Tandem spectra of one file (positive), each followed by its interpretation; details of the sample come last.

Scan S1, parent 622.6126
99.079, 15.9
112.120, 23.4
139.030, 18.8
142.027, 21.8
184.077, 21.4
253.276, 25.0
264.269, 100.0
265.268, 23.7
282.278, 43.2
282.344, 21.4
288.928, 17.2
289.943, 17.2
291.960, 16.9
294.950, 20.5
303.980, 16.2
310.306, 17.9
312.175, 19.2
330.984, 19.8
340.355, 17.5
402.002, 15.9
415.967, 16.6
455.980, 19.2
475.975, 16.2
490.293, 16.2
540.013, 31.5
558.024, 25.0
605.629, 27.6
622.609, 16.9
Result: [M+H]+ of Cer 18:1;O2/22:0, C40H79NO3 (rule-based lipid annotation). RT = 557 s.
Peak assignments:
m/z 264.269 C18H34N+
m/z 282.278 C18H36NO+
m/z 340.355 C22H46NO+
m/z 622.609 C40H80NO3+ (precursor)

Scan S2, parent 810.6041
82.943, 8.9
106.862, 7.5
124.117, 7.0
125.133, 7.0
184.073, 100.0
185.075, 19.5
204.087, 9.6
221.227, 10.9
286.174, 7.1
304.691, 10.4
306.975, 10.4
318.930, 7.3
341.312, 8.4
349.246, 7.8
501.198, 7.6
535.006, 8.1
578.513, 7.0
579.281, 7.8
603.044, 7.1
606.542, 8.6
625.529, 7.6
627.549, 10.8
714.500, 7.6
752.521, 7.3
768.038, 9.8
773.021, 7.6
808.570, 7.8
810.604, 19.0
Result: [M+H]+ of PC 38:4, C46H84NO8P (rule-based lipid annotation). RT = 456 s.
Peak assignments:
m/z 125.133 C9H17+
m/z 184.073 C5H15NO4P+
m/z 204.087 C8H14NO5+
m/z 221.227 C16H29+
m/z 578.513 C36H68NO4+
m/z 625.529 C38H74O4P+ (loss of C8H11NO4)
m/z 752.521 C42H75NO8P+ (loss of C4H10)
m/z 810.604 C46H85NO8P+ (precursor)

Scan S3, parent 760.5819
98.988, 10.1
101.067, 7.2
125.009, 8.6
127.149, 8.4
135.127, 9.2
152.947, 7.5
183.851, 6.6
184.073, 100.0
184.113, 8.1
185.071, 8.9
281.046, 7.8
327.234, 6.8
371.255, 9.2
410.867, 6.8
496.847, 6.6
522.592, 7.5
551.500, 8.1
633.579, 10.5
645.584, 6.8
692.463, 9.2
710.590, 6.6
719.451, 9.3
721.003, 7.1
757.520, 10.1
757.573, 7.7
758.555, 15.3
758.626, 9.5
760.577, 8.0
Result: PC 34:1, C42H82NO8P, [M+H]+; phosphatidylcholine by its class-specific fragments. RT = 742 s.
Peak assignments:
m/z 127.149 C9H19+
m/z 184.073 C5H15NO4P+
m/z 184.113 C13H14N+
m/z 327.234 C22H31O2+
m/z 551.500 C35H67O4+
m/z 633.579 C41H77O4+ (loss of CH6NO4P)
m/z 760.577 C42H83NO8P+ (precursor)

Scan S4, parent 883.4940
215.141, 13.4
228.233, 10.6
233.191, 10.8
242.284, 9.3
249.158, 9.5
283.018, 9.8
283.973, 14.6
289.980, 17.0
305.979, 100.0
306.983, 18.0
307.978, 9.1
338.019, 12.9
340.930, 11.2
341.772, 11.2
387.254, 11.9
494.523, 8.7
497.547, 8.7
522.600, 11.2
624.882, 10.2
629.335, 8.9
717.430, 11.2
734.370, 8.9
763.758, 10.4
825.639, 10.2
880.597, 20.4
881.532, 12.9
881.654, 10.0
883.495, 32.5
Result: Unassigned. RT = 590 s

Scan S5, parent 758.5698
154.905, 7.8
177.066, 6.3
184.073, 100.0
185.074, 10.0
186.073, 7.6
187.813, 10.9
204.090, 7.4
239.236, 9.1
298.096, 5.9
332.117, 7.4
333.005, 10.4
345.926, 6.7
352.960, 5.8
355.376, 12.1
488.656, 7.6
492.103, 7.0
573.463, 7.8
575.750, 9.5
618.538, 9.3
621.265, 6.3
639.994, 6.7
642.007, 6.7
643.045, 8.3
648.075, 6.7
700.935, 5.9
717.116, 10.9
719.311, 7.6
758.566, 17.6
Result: phosphatidylcholine; PC 34:2; C42H80NO8P; [M+H]+. RT = 391 s.
Peak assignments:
m/z 184.073 C5H15NO4P+
m/z 239.236 C16H31O+
m/z 573.463 C33H66O5P+ (loss of C9H15NO3)
m/z 758.566 C42H81NO8P+ (precursor)

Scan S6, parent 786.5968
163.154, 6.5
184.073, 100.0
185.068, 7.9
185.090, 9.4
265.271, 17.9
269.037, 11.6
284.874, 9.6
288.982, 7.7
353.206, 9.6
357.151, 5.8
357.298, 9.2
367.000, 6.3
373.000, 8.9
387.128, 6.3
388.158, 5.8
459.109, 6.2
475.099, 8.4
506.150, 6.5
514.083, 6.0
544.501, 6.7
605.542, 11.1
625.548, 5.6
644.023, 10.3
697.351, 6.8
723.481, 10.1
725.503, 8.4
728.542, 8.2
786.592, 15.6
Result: PC 36:2, C44H84NO8P, [M+H]+; phosphatidylcholine by its class-specific fragments. Only the total of carbons and double bonds is known. RT = 402 s.
Peak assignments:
m/z 184.073 C5H15NO4P+
m/z 353.206 C16H34O6P+
m/z 357.298 C21H41O4+
m/z 786.592 C44H85NO8P+ (precursor)

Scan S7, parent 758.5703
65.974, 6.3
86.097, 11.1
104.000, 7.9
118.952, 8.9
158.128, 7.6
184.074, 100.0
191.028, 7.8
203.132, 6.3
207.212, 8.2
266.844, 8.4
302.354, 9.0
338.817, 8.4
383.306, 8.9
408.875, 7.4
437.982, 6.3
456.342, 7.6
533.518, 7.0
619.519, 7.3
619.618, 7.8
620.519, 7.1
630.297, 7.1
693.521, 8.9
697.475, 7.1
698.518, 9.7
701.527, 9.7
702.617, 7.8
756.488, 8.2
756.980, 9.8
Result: Level 3: PC 34:2 | C42H80NO8P | [M+H]+. Sum composition; the individual chains are not resolved. RT = 741 s.
Peak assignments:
m/z 86.097 C5H12N+
m/z 118.952 C2O4P+
m/z 184.074 C5H15NO4P+
m/z 207.212 C15H27+
m/z 456.342 C22H51NO6P+
m/z 620.519 C38H71NO3P+ (loss of C4H10O5)
m/z 693.521 C41H74O6P+ (loss of CH7NO2)

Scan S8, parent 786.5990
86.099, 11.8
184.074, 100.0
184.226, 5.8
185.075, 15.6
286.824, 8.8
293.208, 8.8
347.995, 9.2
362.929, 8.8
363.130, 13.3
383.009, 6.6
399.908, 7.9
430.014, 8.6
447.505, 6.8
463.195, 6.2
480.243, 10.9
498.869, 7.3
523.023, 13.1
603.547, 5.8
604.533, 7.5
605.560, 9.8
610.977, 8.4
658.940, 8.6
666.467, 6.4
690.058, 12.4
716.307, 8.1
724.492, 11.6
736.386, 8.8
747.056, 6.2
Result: phosphatidylcholine; PC 36:2; C44H84NO8P; [M+H]+. RT = 415 s.
Peak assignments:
m/z 604.533 C38H70NO4+ (loss of C6H15O4P)
m/z 605.560 C36H78O4P+ (loss of C8H7NO4)

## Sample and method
MS platform: maXis
Run type: blank
Title: CF Strains ASM Media
Keywords: Cystic Fibrosis, isolates, pathogen
